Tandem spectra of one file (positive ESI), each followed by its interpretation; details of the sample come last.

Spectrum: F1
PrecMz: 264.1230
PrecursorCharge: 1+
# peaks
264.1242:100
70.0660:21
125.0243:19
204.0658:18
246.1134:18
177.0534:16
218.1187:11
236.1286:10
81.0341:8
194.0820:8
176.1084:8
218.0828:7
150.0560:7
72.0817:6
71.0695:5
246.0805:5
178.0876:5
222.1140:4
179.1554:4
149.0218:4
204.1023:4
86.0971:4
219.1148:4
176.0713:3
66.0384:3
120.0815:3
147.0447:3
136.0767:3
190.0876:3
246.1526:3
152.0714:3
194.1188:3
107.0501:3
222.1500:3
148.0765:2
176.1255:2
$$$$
Likely formula C14H17NO4 ([M+H]+, ion C14H18NO4+). It comes off at 540 s.
Assigned peaks: 70.0660 = C4H8N+ | 72.0817 = C4H10N+ | 81.0341 = C5H5O+ | 86.0971 = C5H12N+ | 107.0501 = C7H7O+ | 120.0815 = C8H10N+ | 125.0243 = C6H5O3+ | 136.0767 = C8H10NO+ | 147.0447 = C9H7O2+ | 148.0765 = C9H10NO+ | 150.0560 = C8H8NO2+ | 152.0714 = C8H10NO2+ | 176.0713 = C10H10NO2+ loss of C4H8O2 | 176.1084 = C11H14NO+ loss of C3H4O3 | 178.0876 = C10H12NO2+ loss of C4H6O2 | 190.0876 = C11H12NO2+ loss of C3H6O2 | 194.0820 = C10H12NO3+ loss of C4H6O | 194.1188 = C11H16NO2+ loss of C3H2O2 | 204.0658 = C11H10NO3+ loss of C3H8O | 204.1023 = C12H14NO2+ loss of C2H4O2 | 218.0828 = C12H12NO3+ loss of C2H6O | 218.1187 = C13H16NO2+ loss of CH2O2 | 222.1140 = C12H16NO3+ loss of C2H2O | 236.1286 = C13H18NO3+ loss of CO | 246.1134 = C14H16NO3+ loss of H2O | 264.1242 = C14H18NO4+ precursor

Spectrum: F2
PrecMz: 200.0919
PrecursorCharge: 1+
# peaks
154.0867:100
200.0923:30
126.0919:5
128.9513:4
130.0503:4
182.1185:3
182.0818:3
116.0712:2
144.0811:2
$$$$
Composition C9H14NO4+; not identified further. Likely class: Carboxylic acids and derivatives. It comes off at 547 s.
Assigned peaks: 126.0919 = C7H12NO+ loss of C2H2O3 | 154.0867 = C8H12NO2+ loss of CH2O2 | 200.0923 = C9H14NO4+ precursor

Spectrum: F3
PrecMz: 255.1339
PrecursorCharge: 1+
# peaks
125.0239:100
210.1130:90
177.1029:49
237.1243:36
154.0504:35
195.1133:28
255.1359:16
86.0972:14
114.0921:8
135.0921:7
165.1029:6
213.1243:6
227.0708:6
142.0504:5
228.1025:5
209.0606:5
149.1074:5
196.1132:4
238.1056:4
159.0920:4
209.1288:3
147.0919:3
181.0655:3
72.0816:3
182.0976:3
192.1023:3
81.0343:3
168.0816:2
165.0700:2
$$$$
Likely formula C12H18N2O4 ([M+H]+, ion C12H19N2O4+). It comes off at 549 s.
Assigned peaks: 86.0972 = C5H12N+ | 114.0921 = C6H12NO+ | 125.0239 = C6H5O3+ | 135.0921 = C8H11N2+ | 142.0504 = C6H8NO3+ | 149.1074 = C9H13N2+ | 154.0504 = C7H8NO3+ | 165.1029 = C9H13N2O+ loss of C3H6O3 | 177.1029 = C10H13N2O+ loss of C2H6O3 | 195.1133 = C10H15N2O2+ loss of C2H4O2 | 210.1130 = C11H16NO3+ loss of CH3NO | 213.1243 = C10H17N2O3+ loss of C2H2O | 237.1243 = C12H17N2O3+ loss of H2O | 255.1359 = C12H19N2O4+ precursor

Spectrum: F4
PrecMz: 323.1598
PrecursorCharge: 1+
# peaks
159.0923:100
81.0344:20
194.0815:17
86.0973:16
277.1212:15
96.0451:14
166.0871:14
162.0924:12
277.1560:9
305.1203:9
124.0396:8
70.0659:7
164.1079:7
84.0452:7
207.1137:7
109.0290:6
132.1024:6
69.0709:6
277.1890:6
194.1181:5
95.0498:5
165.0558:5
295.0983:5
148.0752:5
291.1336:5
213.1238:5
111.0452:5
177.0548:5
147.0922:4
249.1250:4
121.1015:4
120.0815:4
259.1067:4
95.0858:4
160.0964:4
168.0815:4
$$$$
Ion formula probably C16H23N2O5+. It comes off at 551 s.
Assigned peaks: 69.0709 = C5H9+ | 70.0659 = C4H8N+ | 81.0344 = C5H5O+ | 84.0452 = C4H6NO+ | 86.0973 = C5H12N+ | 95.0498 = C6H7O+ | 96.0451 = C5H6NO+ | 109.0290 = C6H5O2+ | 111.0452 = C6H7O2+ | 120.0815 = C8H10N+ | 121.1015 = C9H13+ | 124.0396 = C6H6NO2+ | 132.1024 = C6H14NO2+ | 147.0922 = C9H11N2+ | 159.0923 = C10H11N2+ | 162.0924 = C10H12NO+ | 164.1079 = C10H14NO+ | 165.0558 = C9H9O3+ | 166.0871 = C9H12NO2+ | 177.0548 = C10H9O3+ | 194.0815 = C10H12NO3+ | 194.1181 = C11H16NO2+ | 207.1137 = C11H15N2O2+ | 213.1238 = C10H17N2O3+ | 249.1250 = C13H17N2O3+ loss of C3H6O2 | 277.1560 = C15H21N2O3+ loss of CH2O2

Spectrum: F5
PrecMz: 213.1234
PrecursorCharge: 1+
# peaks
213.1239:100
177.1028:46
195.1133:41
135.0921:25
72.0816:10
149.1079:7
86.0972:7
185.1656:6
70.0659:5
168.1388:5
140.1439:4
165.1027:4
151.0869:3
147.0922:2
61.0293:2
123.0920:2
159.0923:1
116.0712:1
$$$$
Composition C10H17N2O3+; not identified further. Likely class: Diazines. It comes off at 552 s.
Assigned peaks: 70.0659 = C4H8N+ | 72.0816 = C4H10N+ | 86.0972 = C5H12N+ | 135.0921 = C8H11N2+ loss of C2H6O3 | 147.0922 = C9H11N2+ loss of CH6O3 | 149.1079 = C9H13N2+ loss of CH2O2 + H2O | 151.0869 = C8H11N2O+ loss of C2H6O2 | 165.1027 = C9H13N2O+ loss of CH4O2 | 177.1028 = C10H13N2O+ loss of 2 H2O | 195.1133 = C10H15N2O2+ loss of H2O | 213.1239 = C10H17N2O3+ precursor

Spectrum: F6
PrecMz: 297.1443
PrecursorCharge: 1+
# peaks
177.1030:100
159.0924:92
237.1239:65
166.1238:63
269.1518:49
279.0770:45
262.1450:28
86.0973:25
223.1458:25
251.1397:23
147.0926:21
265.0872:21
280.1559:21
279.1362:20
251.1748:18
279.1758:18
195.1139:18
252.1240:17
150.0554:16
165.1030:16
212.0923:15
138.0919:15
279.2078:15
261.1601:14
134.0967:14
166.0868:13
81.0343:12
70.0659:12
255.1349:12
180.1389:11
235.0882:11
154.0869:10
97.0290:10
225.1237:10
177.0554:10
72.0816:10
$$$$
Ion formula probably C14H21N2O5+. It comes off at 541 s.
Assigned peaks: 70.0659 = C4H8N+ | 72.0816 = C4H10N+ | 81.0343 = C5H5O+ | 86.0973 = C5H12N+ | 97.0290 = C5H5O2+ | 134.0967 = C9H12N+ | 138.0919 = C8H12NO+ | 147.0926 = C9H11N2+ | 150.0554 = C8H8NO2+ | 154.0869 = C8H12NO2+ | 159.0924 = C10H11N2+ | 165.1030 = C9H13N2O+ | 166.0868 = C9H12NO2+ | 166.1238 = C10H16NO+ | 177.0554 = C10H9O3+ | 177.1030 = C10H13N2O+ | 180.1389 = C11H18NO+ | 195.1139 = C10H15N2O2+ | 212.0923 = C10H14NO4+ loss of C4H7NO | 223.1458 = C12H19N2O2+ loss of C2H2O3 | 225.1237 = C11H17N2O3+ loss of C3H4O2 | 237.1239 = C12H17N2O3+ loss of C2H4O2 | 251.1397 = C13H19N2O3+ loss of CH2O2 | 252.1240 = C13H18NO4+ loss of CH3NO | 255.1349 = C12H19N2O4+ loss of C2H2O | 269.1518 = C13H21N2O4+ loss of CO | 279.1362 = C14H19N2O4+ loss of H2O

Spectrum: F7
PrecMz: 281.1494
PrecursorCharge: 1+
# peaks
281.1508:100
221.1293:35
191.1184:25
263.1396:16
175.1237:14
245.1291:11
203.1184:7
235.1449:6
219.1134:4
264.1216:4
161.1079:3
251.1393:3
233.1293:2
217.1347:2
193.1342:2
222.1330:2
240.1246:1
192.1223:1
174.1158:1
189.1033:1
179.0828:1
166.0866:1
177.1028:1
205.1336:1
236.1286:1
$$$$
Composition C14H21N2O4+; not identified further. It comes off at 543 s.
Assigned peaks: 161.1079 = C10H13N2+ | 175.1237 = C11H15N2+ | 191.1184 = C11H15N2O+ loss of C3H6O3 | 193.1342 = C11H17N2O+ loss of C3H4O3 | 203.1184 = C12H15N2O+ loss of C2H6O3 | 217.1347 = C13H17N2O+ loss of CH2O2 + H2O | 219.1134 = C12H15N2O2+ loss of C2H6O2 | 221.1293 = C12H17N2O2+ loss of C2H4O2 | 233.1293 = C13H17N2O2+ loss of CH4O2 | 235.1449 = C13H19N2O2+ loss of CH2O2 | 245.1291 = C14H17N2O2+ loss of 2 H2O | 251.1393 = C13H19N2O3+ loss of CH2O | 263.1396 = C14H19N2O3+ loss of H2O | 281.1508 = C14H21N2O4+ precursor

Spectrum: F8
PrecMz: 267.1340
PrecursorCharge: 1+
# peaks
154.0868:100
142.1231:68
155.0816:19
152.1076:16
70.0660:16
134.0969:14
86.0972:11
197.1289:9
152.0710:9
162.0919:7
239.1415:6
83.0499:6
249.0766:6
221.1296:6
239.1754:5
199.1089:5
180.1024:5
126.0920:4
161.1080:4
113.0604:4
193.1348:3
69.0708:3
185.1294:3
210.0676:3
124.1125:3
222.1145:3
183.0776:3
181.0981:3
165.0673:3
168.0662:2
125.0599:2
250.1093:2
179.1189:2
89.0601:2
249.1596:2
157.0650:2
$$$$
Composition C13H19N2O4+; not identified further. It comes off at 535 s.
Assigned peaks: 70.0660 = C4H8N+ | 83.0499 = C5H7O+ | 86.0972 = C5H12N+ | 134.0969 = C9H12N+ | 142.1231 = C8H16NO+ | 152.0710 = C8H10NO2+ | 152.1076 = C9H14NO+ | 154.0868 = C8H12NO2+ | 155.0816 = C7H11N2O2+ | 162.0919 = C10H12NO+ | 180.1024 = C10H14NO2+ loss of C3H5NO2 | 197.1289 = C10H17N2O2+ loss of C3H2O2 | 199.1089 = C9H15N2O3+ loss of C4H4O | 221.1296 = C12H17N2O2+ loss of CH2O2

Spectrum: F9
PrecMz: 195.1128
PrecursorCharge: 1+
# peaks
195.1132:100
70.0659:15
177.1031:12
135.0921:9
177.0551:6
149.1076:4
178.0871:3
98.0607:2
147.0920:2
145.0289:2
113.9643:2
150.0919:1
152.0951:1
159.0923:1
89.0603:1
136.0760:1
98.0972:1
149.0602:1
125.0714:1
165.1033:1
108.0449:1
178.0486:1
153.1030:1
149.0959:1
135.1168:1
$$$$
Composition C10H15N2O2+; not identified further. It comes off at 539 s.
Assigned peaks: 70.0659 = C4H8N+ | 98.0607 = C5H8NO+ loss of C5H7NO | 98.0972 = C6H12N+ loss of C4H3NO2 | 125.0714 = C6H9N2O+ loss of C4H6O | 135.0921 = C8H11N2+ loss of C2H4O2 | 136.0760 = C8H10NO+ loss of C2H5NO | 147.0920 = C9H11N2+ loss of CH4O2 | 149.0602 = C9H9O2+ loss of CH6N2 | 149.1076 = C9H13N2+ loss of CH2O2 | 150.0919 = C9H12NO+ loss of CH3NO | 159.0923 = C10H11N2+ loss of 2 H2O | 165.1033 = C9H13N2O+ loss of CH2O | 177.1031 = C10H13N2O+ loss of H2O | 178.0871 = C10H12NO2+ loss of NH3 | 195.1132 = C10H15N2O2+ precursor

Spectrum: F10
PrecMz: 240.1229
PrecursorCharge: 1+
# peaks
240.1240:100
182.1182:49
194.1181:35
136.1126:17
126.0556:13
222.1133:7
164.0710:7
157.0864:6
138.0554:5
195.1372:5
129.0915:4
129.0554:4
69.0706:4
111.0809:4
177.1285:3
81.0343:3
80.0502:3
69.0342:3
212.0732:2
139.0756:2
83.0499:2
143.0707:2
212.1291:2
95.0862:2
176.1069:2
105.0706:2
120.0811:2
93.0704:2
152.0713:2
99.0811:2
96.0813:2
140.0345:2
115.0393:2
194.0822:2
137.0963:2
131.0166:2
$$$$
Composition C12H18NO4+; not identified further. Likely class: Carboxylic acids and derivatives. It comes off at 543 s.
Assigned peaks: 69.0342 = C4H5O+ | 69.0706 = C5H9+ | 80.0502 = C5H6N+ | 81.0343 = C5H5O+ | 83.0499 = C5H7O+ | 95.0862 = C7H11+ | 105.0706 = C8H9+ | 111.0809 = C7H11O+ | 126.0556 = C6H8NO2+ | 129.0554 = C6H9O3+ | 129.0915 = C7H13O2+ | 136.1126 = C9H14N+ | 138.0554 = C7H8NO2+ | 139.0756 = C8H11O2+ | 143.0707 = C7H11O3+ loss of C5H7NO | 157.0864 = C8H13O3+ loss of C4H5NO | 164.0710 = C9H10NO2+ loss of C3H8O2 | 176.1069 = C11H14NO+ loss of CH2O2 + H2O | 182.1182 = C10H16NO2+ loss of C2H2O2 | 194.1181 = C11H16NO2+ loss of CH2O2 | 212.1291 = C11H18NO3+ loss of CO | 222.1133 = C12H16NO3+ loss of H2O | 240.1240 = C12H18NO4+ precursor

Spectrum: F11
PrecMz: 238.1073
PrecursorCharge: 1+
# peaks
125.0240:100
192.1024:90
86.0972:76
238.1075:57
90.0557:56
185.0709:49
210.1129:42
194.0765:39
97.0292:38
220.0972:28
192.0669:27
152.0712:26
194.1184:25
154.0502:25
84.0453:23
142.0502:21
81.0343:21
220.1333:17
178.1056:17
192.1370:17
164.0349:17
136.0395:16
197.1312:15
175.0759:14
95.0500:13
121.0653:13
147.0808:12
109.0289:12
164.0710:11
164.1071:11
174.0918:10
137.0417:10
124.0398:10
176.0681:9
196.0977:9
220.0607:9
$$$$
Likely formula C12H15NO4 ([M+H]+, ion C12H16NO4+). It comes off at 545 s.
Assigned peaks: 81.0343 = C5H5O+ | 84.0453 = C4H6NO+ | 86.0972 = C5H12N+ | 90.0557 = C3H8NO2+ | 95.0500 = C6H7O+ | 97.0292 = C5H5O2+ | 109.0289 = C6H5O2+ | 121.0653 = C8H9O+ | 124.0398 = C6H6NO2+ | 125.0240 = C6H5O3+ | 136.0395 = C7H6NO2+ | 142.0502 = C6H8NO3+ loss of C6H8O | 147.0808 = C10H11O+ loss of C2H5NO3 | 152.0712 = C8H10NO2+ loss of C4H6O2 | 154.0502 = C7H8NO3+ loss of C5H8O | 164.0349 = C8H6NO3+ loss of C4H10O | 164.0710 = C9H10NO2+ loss of C3H6O2 | 164.1071 = C10H14NO+ loss of C2H2O3 | 174.0918 = C11H12NO+ loss of CH2O2 + H2O | 175.0759 = C11H11O2+ loss of CH5NO2 | 192.0669 = C10H10NO3+ loss of C2H6O | 192.1024 = C11H14NO2+ loss of CH2O2 | 194.1184 = C11H16NO2+ loss of CO2 | 196.0977 = C10H14NO3+ loss of C2H2O | 210.1129 = C11H16NO3+ loss of CO | 220.0972 = C12H14NO3+ loss of H2O | 238.1075 = C12H16NO4+ precursor

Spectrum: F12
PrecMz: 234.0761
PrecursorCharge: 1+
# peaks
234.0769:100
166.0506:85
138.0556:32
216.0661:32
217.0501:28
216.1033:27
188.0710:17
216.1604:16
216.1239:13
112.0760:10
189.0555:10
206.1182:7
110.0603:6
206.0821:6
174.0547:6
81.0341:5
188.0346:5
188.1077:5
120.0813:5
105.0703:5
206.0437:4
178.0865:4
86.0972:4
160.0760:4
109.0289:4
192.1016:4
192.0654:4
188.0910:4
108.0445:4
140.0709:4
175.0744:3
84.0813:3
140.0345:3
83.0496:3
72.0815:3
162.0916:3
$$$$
Composition C12H12NO4+; not identified further. It comes off at 533 s.
Assigned peaks: 81.0341 = C5H5O+ | 105.0703 = C8H9+ | 108.0445 = C6H6NO+ | 109.0289 = C6H5O2+ | 110.0603 = C6H8NO+ | 120.0813 = C8H10N+ | 138.0556 = C7H8NO2+ loss of C5H4O2 | 160.0760 = C10H10NO+ loss of C2H2O3 | 166.0506 = C8H8NO3+ loss of C4H4O | 178.0865 = C10H12NO2+ loss of C2O2 | 188.0346 = C10H6NO3+ loss of C2H6O | 188.0710 = C11H10NO2+ loss of CH2O2 | 189.0555 = C11H9O3+ loss of CH3NO | 192.0654 = C10H10NO3+ loss of C2H2O | 206.0821 = C11H12NO3+ loss of CO | 216.0661 = C12H10NO3+ loss of H2O | 217.0501 = C12H9O4+ loss of NH3 | 234.0769 = C12H12NO4+ precursor

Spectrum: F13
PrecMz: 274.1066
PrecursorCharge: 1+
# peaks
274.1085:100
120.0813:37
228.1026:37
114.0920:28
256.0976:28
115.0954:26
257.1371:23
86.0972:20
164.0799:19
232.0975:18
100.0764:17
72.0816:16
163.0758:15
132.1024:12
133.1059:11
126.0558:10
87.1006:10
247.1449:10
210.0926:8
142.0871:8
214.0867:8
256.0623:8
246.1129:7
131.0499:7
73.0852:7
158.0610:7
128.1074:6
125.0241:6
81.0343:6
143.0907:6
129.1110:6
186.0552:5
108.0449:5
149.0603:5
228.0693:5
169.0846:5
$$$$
Ion formula probably C15H16NO4+. It comes off at 540 s.
Assigned peaks: 72.0816 = C4H10N+ | 81.0343 = C5H5O+ | 100.0764 = C5H10NO+ | 108.0449 = C6H6NO+ | 120.0813 = C8H10N+ | 125.0241 = C6H5O3+ | 126.0558 = C6H8NO2+ | 131.0499 = C9H7O+ | 142.0871 = C7H12NO2+ | 149.0603 = C9H9O2+ | 158.0610 = C10H8NO+ | 163.0758 = C10H11O2+ | 186.0552 = C11H8NO2+ loss of C4H8O2 | 210.0926 = C14H12NO+ loss of CH2O2 + H2O | 214.0867 = C13H12NO2+ loss of C2H4O2 | 228.1026 = C14H14NO2+ loss of CH2O2 | 232.0975 = C13H14NO3+ loss of C2H2O | 246.1129 = C14H16NO3+ loss of CO | 256.0976 = C15H14NO3+ loss of H2O | 274.1085 = C15H16NO4+ precursor

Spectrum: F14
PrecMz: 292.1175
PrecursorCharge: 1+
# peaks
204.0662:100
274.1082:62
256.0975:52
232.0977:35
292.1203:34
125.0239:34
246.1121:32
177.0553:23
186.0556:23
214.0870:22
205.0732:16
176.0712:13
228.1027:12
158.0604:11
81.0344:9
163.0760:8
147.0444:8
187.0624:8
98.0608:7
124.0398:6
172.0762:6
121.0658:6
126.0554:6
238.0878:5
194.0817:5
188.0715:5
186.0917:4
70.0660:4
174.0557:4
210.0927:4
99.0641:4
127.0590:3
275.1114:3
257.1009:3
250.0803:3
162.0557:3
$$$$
Composition C15H18NO5+; not identified further. It comes off at 540 s.
Assigned peaks: 70.0660 = C4H8N+ | 81.0344 = C5H5O+ | 98.0608 = C5H8NO+ | 121.0658 = C8H9O+ | 124.0398 = C6H6NO2+ | 125.0239 = C6H5O3+ | 126.0554 = C6H8NO2+ | 147.0444 = C9H7O2+ | 158.0604 = C10H8NO+ | 163.0760 = C10H11O2+ | 172.0762 = C11H10NO+ | 176.0712 = C10H10NO2+ | 177.0553 = C10H9O3+ | 186.0556 = C11H8NO2+ | 186.0917 = C12H12NO+ | 188.0715 = C11H10NO2+ | 194.0817 = C10H12NO3+ loss of C5H6O2 | 204.0662 = C11H10NO3+ loss of C4H8O2 | 214.0870 = C13H12NO2+ loss of C2H6O3 | 228.1027 = C14H14NO2+ loss of CH2O2 + H2O | 232.0977 = C13H14NO3+ loss of C2H4O2 | 238.0878 = C15H12NO2+ loss of 3 H2O | 256.0975 = C15H14NO3+ loss of 2 H2O | 274.1082 = C15H16NO4+ loss of H2O | 292.1203 = C15H18NO5+ precursor

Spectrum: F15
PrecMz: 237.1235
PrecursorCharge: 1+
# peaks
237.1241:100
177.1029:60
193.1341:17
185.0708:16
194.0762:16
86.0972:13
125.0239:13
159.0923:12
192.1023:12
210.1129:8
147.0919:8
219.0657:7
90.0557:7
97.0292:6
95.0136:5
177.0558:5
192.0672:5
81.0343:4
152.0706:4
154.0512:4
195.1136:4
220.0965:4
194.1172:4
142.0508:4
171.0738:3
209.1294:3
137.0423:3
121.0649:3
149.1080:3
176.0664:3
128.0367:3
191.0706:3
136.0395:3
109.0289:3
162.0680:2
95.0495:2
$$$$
Composition C12H17N2O3+; not identified further. It comes off at 545 s.
Assigned peaks: 81.0343 = C5H5O+ | 86.0972 = C5H12N+ | 90.0557 = C3H8NO2+ | 95.0136 = C5H3O2+ | 97.0292 = C5H5O2+ | 109.0289 = C6H5O2+ | 121.0649 = C8H9O+ | 125.0239 = C6H5O3+ | 136.0395 = C7H6NO2+ | 142.0508 = C6H8NO3+ loss of C6H9N | 147.0919 = C9H11N2+ loss of C3H6O3 | 149.1080 = C9H13N2+ loss of C3H4O3 | 152.0706 = C8H10NO2+ loss of C4H7NO | 154.0512 = C7H8NO3+ loss of C5H9N | 159.0923 = C10H11N2+ loss of C2H6O3 | 177.0558 = C10H9O3+ loss of C2H8N2 | 177.1029 = C10H13N2O+ loss of C2H4O2 | 191.0706 = C11H11O3+ loss of CH6N2 | 192.0672 = C10H10NO3+ loss of C2H7N | 192.1023 = C11H14NO2+ loss of CH3NO | 193.1341 = C11H17N2O+ loss of CO2 | 195.1136 = C10H15N2O2+ loss of C2H2O | 209.1294 = C11H17N2O2+ loss of CO | 210.1129 = C11H16NO3+ loss of HCN | 237.1241 = C12H17N2O3+ precursor

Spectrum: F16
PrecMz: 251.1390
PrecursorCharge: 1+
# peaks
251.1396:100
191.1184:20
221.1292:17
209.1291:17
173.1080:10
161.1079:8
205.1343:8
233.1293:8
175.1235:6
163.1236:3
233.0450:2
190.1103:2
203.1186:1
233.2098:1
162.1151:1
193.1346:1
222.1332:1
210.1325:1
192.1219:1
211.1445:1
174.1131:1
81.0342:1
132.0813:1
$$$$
Composition C13H19N2O3+; not identified further. It comes off at 547 s.
Assigned peaks: 161.1079 = C10H13N2+ loss of C3H6O3 | 163.1236 = C10H15N2+ loss of C3H4O3 | 173.1080 = C11H13N2+ loss of C2H6O3 | 175.1235 = C11H15N2+ loss of C2H4O3 | 191.1184 = C11H15N2O+ loss of C2H4O2 | 193.1346 = C11H17N2O+ loss of C2H2O2 | 203.1186 = C12H15N2O+ loss of CH4O2 | 205.1343 = C12H17N2O+ loss of CH2O2 | 209.1291 = C11H17N2O2+ loss of C2H2O | 221.1292 = C12H17N2O2+ loss of CH2O | 233.1293 = C13H17N2O2+ loss of H2O | 251.1396 = C13H19N2O3+ precursor

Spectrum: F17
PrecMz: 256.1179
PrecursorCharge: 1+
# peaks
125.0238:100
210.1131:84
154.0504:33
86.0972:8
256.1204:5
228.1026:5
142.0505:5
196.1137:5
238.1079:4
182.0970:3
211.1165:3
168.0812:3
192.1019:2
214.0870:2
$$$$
Likely formula C12H17NO5 ([M+H]+, ion C12H18NO5+). Likely class: Carboxylic acids and derivatives. It comes off at 550 s.
Assigned peaks: 86.0972 = C5H12N+ | 125.0238 = C6H5O3+ | 142.0505 = C6H8NO3+ | 154.0504 = C7H8NO3+ | 210.1131 = C11H16NO3+ loss of CH2O2 | 256.1204 = C12H18NO5+ precursor

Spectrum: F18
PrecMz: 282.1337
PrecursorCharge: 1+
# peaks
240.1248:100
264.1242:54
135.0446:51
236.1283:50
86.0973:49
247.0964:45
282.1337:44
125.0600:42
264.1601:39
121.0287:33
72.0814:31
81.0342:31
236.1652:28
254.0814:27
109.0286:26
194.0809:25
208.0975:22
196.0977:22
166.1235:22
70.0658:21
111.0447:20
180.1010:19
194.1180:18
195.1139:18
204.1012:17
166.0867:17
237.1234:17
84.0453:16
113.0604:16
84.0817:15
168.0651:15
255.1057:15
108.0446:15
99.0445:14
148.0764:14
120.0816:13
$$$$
Likely formula C14H19NO5 ([M+H]+, ion C14H20NO5+). Likely class: Carboxylic acids and derivatives. It comes off at 551 s.
Assigned peaks: 70.0658 = C4H8N+ | 72.0814 = C4H10N+ | 81.0342 = C5H5O+ | 84.0453 = C4H6NO+ | 84.0817 = C5H10N+ | 86.0973 = C5H12N+ | 99.0445 = C5H7O2+ | 108.0446 = C6H6NO+ | 109.0286 = C6H5O2+ | 111.0447 = C6H7O2+ | 113.0604 = C6H9O2+ | 120.0816 = C8H10N+ | 121.0287 = C7H5O2+ | 125.0600 = C7H9O2+ | 135.0446 = C8H7O2+ | 148.0764 = C9H10NO+ | 166.0867 = C9H12NO2+ | 166.1235 = C10H16NO+ | 194.1180 = C11H16NO2+ loss of C3H4O3 | 196.0977 = C10H14NO3+ loss of C4H6O2 | 208.0975 = C11H14NO3+ loss of C3H6O2 | 236.1283 = C13H18NO3+ loss of CH2O2 | 240.1248 = C12H18NO4+ loss of C2H2O | 264.1242 = C14H18NO4+ loss of H2O | 282.1337 = C14H20NO5+ precursor

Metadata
Source given for the study: cereal vinegar sediment (food)
Acquired on: Q Exactive HF-X
Study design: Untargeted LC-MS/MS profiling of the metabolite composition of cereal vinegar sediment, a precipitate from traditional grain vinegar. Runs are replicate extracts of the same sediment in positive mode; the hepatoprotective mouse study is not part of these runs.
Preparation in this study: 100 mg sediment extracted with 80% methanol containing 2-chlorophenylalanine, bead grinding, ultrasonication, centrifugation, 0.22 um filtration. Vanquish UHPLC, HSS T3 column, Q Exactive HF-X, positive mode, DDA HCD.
Sample: method: positive mode, HSS T3, Q Exactive HF-X; extract: 80% methanol; material: cereal vinegar sediment
Data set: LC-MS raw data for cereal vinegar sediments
Tags: cereal vinegar sediment, LC-MS
Repository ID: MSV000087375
